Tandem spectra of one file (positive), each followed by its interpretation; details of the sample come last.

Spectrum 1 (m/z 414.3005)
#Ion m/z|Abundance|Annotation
414.300|999|C26H40NO3+ precursor
339.269|515|C24H35O+
76.040|391|C2H6NO2+
215.179|350|C16H23+
158.081|280|C7H12NO3+
321.258|277|C24H33+
135.117|250|C10H15+
201.164|230|C15H21+
211.149|222|C16H19+
229.159|211|C16H21O+
121.101|201|C9H13+
161.133|197|C12H17+
147.117|195|C11H15+
107.086|173|C8H11+
95.086|158|C7H11+
225.164|150|C17H21+
133.101|148|C10H13+
175.148|147|C13H19+
Interpretation: The ion is C26H40NO3+. Likely class: Steroids and steroid derivatives. Confidence 1.00. Retention time: 9.8 min.

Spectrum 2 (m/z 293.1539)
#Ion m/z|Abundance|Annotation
293.155|999|C20H21O2+ precursor
213.091|480|C14H13O2+
147.044|390|C9H7O2+
105.070|363|C8H9+
145.101|235|C11H13+
199.075|215|C13H11O2+
187.075|209|C12H11O2+
211.076|193|C14H11O2+
93.070|190|C7H9+
107.086|167|C8H11+
131.086|142|C10H11+
201.092|133|C13H13O2+
237.091|114|C16H13O2+
161.060|109|C10H9O2+
251.108|107|
197.060|102|C13H9O2+
173.060|92|C11H9O2+
251.145|92|
Interpretation: Ion formula probably C20H21O2+. Confidence 0.89. Retention time: 6.5 min.

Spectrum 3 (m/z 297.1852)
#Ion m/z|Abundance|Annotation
297.185|999|C20H25O2+ precursor
279.174|286|C20H23O+
121.065|229|C8H9O+
81.034|126|C5H5O+
269.190|123|C19H25O+
107.049|111|C7H7O+
81.070|93|C6H9+
251.178|79|
223.149|79|C17H19+
105.070|75|C8H9+
107.085|74|C8H11+
95.085|73|C7H11+
133.101|64|C10H13+
145.101|63|C11H13+
241.122|63|C16H17O2+
251.144|62|
159.117|61|C12H15+
79.054|58|C6H7+
Interpretation: The ion is C20H25O2+. Confidence 1.00. Retention time: 9.2 min.

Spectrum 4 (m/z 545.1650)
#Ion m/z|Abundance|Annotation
191.070|999|C11H11O3+
177.055|428|C10H9O3+
163.039|265|C9H7O3+
145.028|191|C9H5O2+
163.076|58|C10H11O2+
Interpretation: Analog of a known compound (COc1ccc(C=CC(=O)OC2C(O)CC(O)(C(=O)O)CC2OC(=O)C=Cc2ccc(O)c(O)c2)cc1O); mass difference +14.0157, +CH2. So [M+H]+ of C27H28O12. Most simply one more CH2 (methylated form or homolog), position undetermined. The link is tentative. Retention time: 7.1 min.

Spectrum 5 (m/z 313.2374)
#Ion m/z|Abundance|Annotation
95.086|999|C7H11+
277.217|974|C18H29O2+
81.070|891|C6H9+
121.101|790|C9H13+
93.070|758|C7H9+
135.117|666|C10H15+
107.086|651|C8H11+
173.133|621|
67.055|570|C5H7+
149.133|542|C11H17+
109.101|440|C8H13+
79.054|395|C6H7+
71.049|392|
147.117|389|C11H15+
69.070|381|C5H9+
133.102|375|C10H13+
119.086|339|C9H11+
83.086|332|C6H11+
Interpretation: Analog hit: FA 18:2;O3 | [M+H-H2O]+ | delta +2.0157 | +H2. That gives C18H33O4+. Most simply two more hydrogens (a reduced form), position undetermined. The formula is firmer than the structure. Retention time: 9.8 min.

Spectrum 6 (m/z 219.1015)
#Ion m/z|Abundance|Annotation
219.101|999|C13H15O3+ precursor
109.065|197|C7H9O+
81.070|190|C6H9+
137.024|179|C7H5O3+
123.044|151|C7H7O2+
201.054|144|
201.090|130|C13H13O2+
173.060|73|C11H9O2+
151.039|67|C8H7O3+
183.082|62|
145.065|61|C10H9O+
175.075|48|C11H11O2+
139.039|45|C7H7O3+
159.080|43|C11H11O+
161.059|40|C10H9O2+
177.091|35|C11H13O2+
135.044|32|C8H7O2+
177.055|31|C10H9O3+
Interpretation: Ion formula probably C13H15O3+. Confidence 0.69. Retention time: 6.6 min.

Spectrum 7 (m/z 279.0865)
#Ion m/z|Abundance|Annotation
169.050|999|C8H9O4+
163.039|441|C9H7O3+
279.087|390|C14H15O6+ precursor
Interpretation: C14H15O6+ fits the precursor and fragments; [M+H]+ of C14H14O6. Structure not assigned. Retention time: 6.0 min.

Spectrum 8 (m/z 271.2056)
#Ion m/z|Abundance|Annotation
271.206|999|C19H27O+ precursor
253.195|413|C19H25+
147.117|229|C11H15+
95.085|218|C7H11+
81.070|116|C6H9+
225.164|106|C17H21+
189.128|99|C13H17O+
105.070|95|C8H9+
133.101|86|C10H13+
135.117|86|C10H15+
131.086|77|C10H11+
159.117|77|C12H15+
161.132|77|C12H17+
197.132|77|C15H17+
213.164|76|C16H21+
171.117|76|C13H15+
243.210|67|C18H27+
173.132|67|C13H17+
Interpretation: The ion is C19H27O+. Likely class: Steroids and steroid derivatives. Confidence 1.00. Retention time: 7.9 min.

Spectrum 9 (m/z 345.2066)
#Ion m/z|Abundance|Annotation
313.180|999|C20H25O3+
345.207|192|C21H29O4+ precursor
295.169|137|C20H23O2+
249.164|88|C19H21+
267.175|76|C19H23O+
119.085|74|C9H11+
159.117|73|C12H15+
199.148|66|C15H19+
131.086|60|C10H11+
105.070|54|C8H9+
239.143|52|C17H19O+
117.070|51|C9H9+
189.164|44|C14H21+
277.160|40|
Interpretation: The ion is C21H29O4+. Confidence 0.98. Retention time: 9.7 min.

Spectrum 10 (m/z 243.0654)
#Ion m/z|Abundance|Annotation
81.034|999|C5H5O+
175.039|337|C10H7O3+
193.050|273|C10H9O4+
147.044|271|C9H7O2+
243.065|183|C14H11O4+ precursor
119.049|149|C8H7O+
201.055|123|C12H9O3+
215.070|57|C13H11O3+
197.060|47|C13H9O2+
Interpretation: The ion is C14H11O4+. Confidence 0.99. Retention time: 6.7 min.

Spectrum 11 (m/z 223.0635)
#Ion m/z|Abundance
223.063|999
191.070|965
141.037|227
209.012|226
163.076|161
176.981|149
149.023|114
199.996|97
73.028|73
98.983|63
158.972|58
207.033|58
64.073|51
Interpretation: No confident match or formula. Retention time: 8.4 min.

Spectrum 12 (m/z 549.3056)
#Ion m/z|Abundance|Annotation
57.070|999|C4H9+
247.117|713|C11H19O6+
127.039|586|C6H7O3+
85.028|552|C4H5O2+
85.065|330|C5H9O+
103.075|311|C5H11O2+
229.106|274|
285.184|255|C19H25O2+
109.029|215|C6H5O2+
69.034|195|C4H5O+
97.028|148|C5H5O2+
81.034|127|C5H5O+
239.179|86|C18H23+
145.049|81|C6H9O4+
183.117|68|C14H15+
211.148|65|C16H19+
267.174|50|C19H23O+
107.085|48|C8H11+
Interpretation: The ion is C30H45O9+. Confidence 0.97. Retention time: 7.8 min.

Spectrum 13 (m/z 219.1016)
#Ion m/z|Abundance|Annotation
219.102|999|C13H15O3+ precursor
201.091|264|C13H13O2+
173.096|106|C12H13O+
159.080|49|C11H11O+
149.071|44|
137.060|40|C8H9O2+
131.085|32|C10H11+
191.106|30|C12H15O2+
190.063|26|
145.065|24|C10H9O+
149.096|22|C10H13O+
177.091|19|C11H13O2+
91.054|18|C7H7+
161.059|17|C10H9O2+
176.083|15|
95.049|13|C6H7O+
145.101|13|C11H13+
149.060|12|C9H9O2+
Interpretation: Ion C13H15O3+, likely [M+H]+ of C13H14O3; structure open. Confidence 0.82. Retention time: 9.1 min.

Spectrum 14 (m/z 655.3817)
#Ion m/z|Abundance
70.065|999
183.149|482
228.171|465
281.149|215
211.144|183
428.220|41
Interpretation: Unknown. Retention time: 8.7 min.

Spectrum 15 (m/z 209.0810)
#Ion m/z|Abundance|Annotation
191.070|999|C11H11O3+
95.049|201|C6H7O+
163.075|132|C10H11O2+
209.081|66|C11H13O4+ precursor
Interpretation: Ion C11H13O4+, likely [M+H]+ of C11H12O4; structure open. Confidence 0.93. Retention time: 6.3 min.

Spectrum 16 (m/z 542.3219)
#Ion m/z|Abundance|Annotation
146.982|999|C2H5NaO4P+
86.097|410|C5H12N+
337.274|216|C21H37O3+
483.247|167|C23H41NaO7P+
542.321|76|C26H50NNaO7P+ precursor
81.070|69|C6H9+
95.086|57|C7H11+
359.256|53|C21H36NaO3+
83.086|50|C6H11+
55.055|50|C4H7+
67.055|46|C5H7+
Interpretation: Ion C26H50NNaO7P+, likely [M+Na]+ of C26H50NO7P; structure open. Likely class: Glycerophospholipids. Confidence 0.95. Retention time: 10.7 min.

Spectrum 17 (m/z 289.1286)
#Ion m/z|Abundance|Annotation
127.039|999|C6H7O3+
57.070|491|C4H9+
85.065|420|C5H9O+
103.039|231|C4H7O3+
169.049|221|C8H9O4+
69.034|206|C4H5O+
81.034|101|C5H5O+
109.029|94|C6H5O2+
187.061|69|C8H11O5+
85.028|55|C4H5O2+
Interpretation: Ion formula probably C13H21O7+. Confidence 0.64. Retention time: 7.7 min.

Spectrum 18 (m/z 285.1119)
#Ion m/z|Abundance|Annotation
217.086|999|C13H13O3+
285.112|740|C17H17O4+ precursor
175.075|393|C11H11O2+
239.179|65|
187.086|62|
81.034|59|C5H5O+
Interpretation: The ion is C17H17O4+. Confidence 0.99. Retention time: 8.3 min.

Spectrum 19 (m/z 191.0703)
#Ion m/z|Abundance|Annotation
191.070|999|C11H11O3+ precursor
173.060|226|C11H9O2+
145.065|175|C10H9O+
167.977|134|
117.070|115|C9H9+
139.982|80|
163.075|51|C10H11O2+
135.080|49|C9H11O+
116.966|43|
123.044|39|C7H7O2+
115.054|38|C9H7+
81.034|17|C5H5O+
154.968|16|
91.054|15|C7H7+
69.034|14|C4H5O+
149.060|13|C9H9O2+
105.963|13|
131.049|12|C9H7O+
Interpretation: The ion is C11H11O3+. Confidence 1.00. Retention time: 7.3 min.

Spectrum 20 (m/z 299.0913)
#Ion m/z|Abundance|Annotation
189.055|999|C11H9O3+
137.060|377|C8H9O2+
161.060|269|C10H9O2+
116.070|111|
133.066|76|C9H9O+
137.024|71|C7H5O3+
299.093|57|C17H15O5+ precursor
105.070|52|C8H9+
81.034|49|C5H5O+
143.049|44|C10H7O+
Interpretation: The ion is C17H15O5+. Confidence 0.99. Retention time: 6.1 min.

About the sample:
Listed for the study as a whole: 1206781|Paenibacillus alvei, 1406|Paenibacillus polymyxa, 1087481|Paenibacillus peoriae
Instrument: Q Exactive
Preparation in this study: Cultures in spent coffee grounds extracted with methanol-water; reverse-phase C18 LC-MS/MS on a Q Exactive in positive ion mode.
This injection: extract: methanol-water 1:1; material: spent coffee grounds; treatment: uninoculated control; time: 2 days; method: C18 positive mode Q Exactive
Title: Paenibacillus in spent coffee grounds
Accession: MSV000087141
